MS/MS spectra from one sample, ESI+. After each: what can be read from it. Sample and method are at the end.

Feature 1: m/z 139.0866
139.087 999 precursor
122.081 17
121.076 279 C7H9N2+ (H2O lost)
120.067 11
110.080 15
109.077 161 C6H9N2+ (CH2O lost)
108.068 35
96.068 18
Composition C7H11N2O+; not identified further. tR 660 s.

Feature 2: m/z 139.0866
139.086 999 precursor
122.077 20
121.075 372 C7H9N2+ (H2O lost)
111.053 15
110.081 16
109.075 150 C6H9N2+ (CH2O lost)
108.068 46
96.069 38
95.062 16 C5H7N2+ (C2H4O lost)
Composition C7H11N2O+; not identified further. tR 665 s.

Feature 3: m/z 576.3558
576.354 999 precursor
462.299 63
461.293 255
439.290 57
327.212 163
326.211 729
252.151 41
251.152 556
229.152 43
224.159 97
223.157 275
212.148 38
211.146 243 C16H19+
206.132 52
183.150 346 C10H19N2O+
178.135 313
138.067 64
116.070 148 C5H10NO2+
110.071 331 C5H8N3+
95.061 32 C5H7N2+
Ion C28H46N7O6+, likely [M+H]+ of C28H45N7O6; structure open. Class: Polypeptides. tR 670 s.
Structure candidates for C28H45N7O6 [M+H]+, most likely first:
  13% CC(C)CC(NC(=O)C1CCCN1C(=O)C(CC(C)C)NC(=O)C(N)Cc1cnc[nH]1)C(=O)N1CCCC1C(=O)O
  4% CCC(C)C(NC(=O)C1CCCN1C(=O)C(NC(=O)C(N)Cc1cnc[nH]1)C(C)CC)C(=O)N1CCCC1C(=O)O (in silico)
  3% CCC(C)C(NC(=O)C(N)Cc1cnc[nH]1)C(=O)N1CCCC1C(=O)NC(CC(C)C)C(=O)N1CCCC1C(=O)O (in silico)
  80% not listed

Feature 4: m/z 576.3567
576.353 999 precursor
528.752 34
462.292 78
461.288 205
330.190 44
327.210 97
326.210 690
280.050 30
252.161 50
251.152 566
239.115 37
229.153 93
223.157 478
212.148 53 C9H18N5O+
211.149 200
211.122 28 C14H15N2+
206.133 41
185.144 39
183.150 260 C10H19N2O+
183.127 29
179.139 45
178.134 296 C10H16N3+
151.124 40 C9H15N2+
125.117 33
116.074 82
110.071 378 C5H8N3+
86.096 56 C5H12N+
83.059 35 C4H7N2+
Ion C28H46N7O6+, likely [M+H]+ of C28H45N7O6; structure open. Class: Polypeptides. tR 671 s.
Structure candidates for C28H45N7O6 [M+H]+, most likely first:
  13% CC(C)CC(NC(=O)C1CCCN1C(=O)C(CC(C)C)NC(=O)C(N)Cc1cnc[nH]1)C(=O)N1CCCC1C(=O)O
  4% CCC(C)C(NC(=O)C1CCCN1C(=O)C(NC(=O)C(N)Cc1cnc[nH]1)C(C)CC)C(=O)N1CCCC1C(=O)O (in silico)
  3% CCC(C)C(NC(=O)C(N)Cc1cnc[nH]1)C(=O)N1CCCC1C(=O)NC(CC(C)C)C(=O)N1CCCC1C(=O)O (in silico)
  80% not listed

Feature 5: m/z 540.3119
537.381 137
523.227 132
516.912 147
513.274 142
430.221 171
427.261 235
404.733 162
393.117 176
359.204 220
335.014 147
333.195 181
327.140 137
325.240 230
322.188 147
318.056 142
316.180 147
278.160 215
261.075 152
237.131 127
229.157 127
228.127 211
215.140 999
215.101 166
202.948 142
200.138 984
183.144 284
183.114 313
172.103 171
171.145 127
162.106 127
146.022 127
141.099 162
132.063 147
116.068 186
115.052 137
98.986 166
No confident match or formula. tR 675 s.

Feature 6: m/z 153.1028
153.102 999 precursor
142.023 10
136.087 10
135.093 158 C8H11N2+ (H2O lost)
131.976 7
124.096 8
123.092 168 C7H11N2+ (CH2O lost)
122.082 31
120.064 14
110.082 8
110.065 8
98.057 7
94.063 13 C6H8N+ (C2H5NO lost)
Composition C8H13N2O+; not identified further. tR 682 s.

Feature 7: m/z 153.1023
153.103 999 precursor
141.046 12
140.035 10
138.078 8
136.095 24
135.093 189 C8H11N2+ (H2O lost)
135.066 8
134.012 13
131.978 9
126.095 8
125.070 18 C6H9N2O+ (C2H4 lost)
124.092 15
123.092 139 C7H11N2+ (CH2O lost)
122.081 23
113.965 9
110.081 25
110.058 18 C6H8NO+ (C2H5N lost)
108.083 9
108.064 11
107.061 31 C6H7N2+ (C2H6O lost)
83.059 10 C4H7N2+ (C4H6O lost)
82.063 10
80.048 17 C5H6N+ (C3H7NO lost)
Ion C8H13N2O+, likely [M+H]+ of C8H12N2O; structure open. tR 684 s.
Structure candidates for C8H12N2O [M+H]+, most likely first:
  30% 2-(3,6-dimethylpyrazin-2-yl)ethanol, Cc1cnc(C)c(CCO)n1
  7% 2-(5,6-dimethylpyrazin-2-yl)ethanol, Cc1ncc(CCO)nc1C
  6% Cc1cnc(CCO)c(C)n1 (in silico)
  57% not listed

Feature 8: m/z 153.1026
153.103 999 precursor
140.009 14
135.092 191 C8H11N2+ (H2O lost)
134.057 18
133.064 8
131.972 22
126.092 13 C7H12NO+ (HCN lost)
124.097 10
123.091 171 C7H11N2+ (CH2O lost)
122.083 28
121.075 22 C7H9N2+ (CH4O lost)
111.051 13
110.085 13
109.076 14 C6H9N2+ (C2H4O lost)
107.059 9 C6H7N2+ (C2H6O lost)
93.067 10
91.056 11 C7H7+ (CH6N2O lost)
Composition C8H13N2O+; not identified further. tR 684 s.

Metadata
Source given for the study: Escherichia coli
Acquired on: maXis 4G
Study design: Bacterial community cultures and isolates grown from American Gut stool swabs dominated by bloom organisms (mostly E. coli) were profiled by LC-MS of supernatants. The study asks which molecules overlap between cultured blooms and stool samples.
Material: culture supernatant
Medium: tryptic soy broth
Extract: solid-phase extraction, methanol eluate
Dataset: AMG Bloom Attack
Tags: bacteria, cultures, bloom
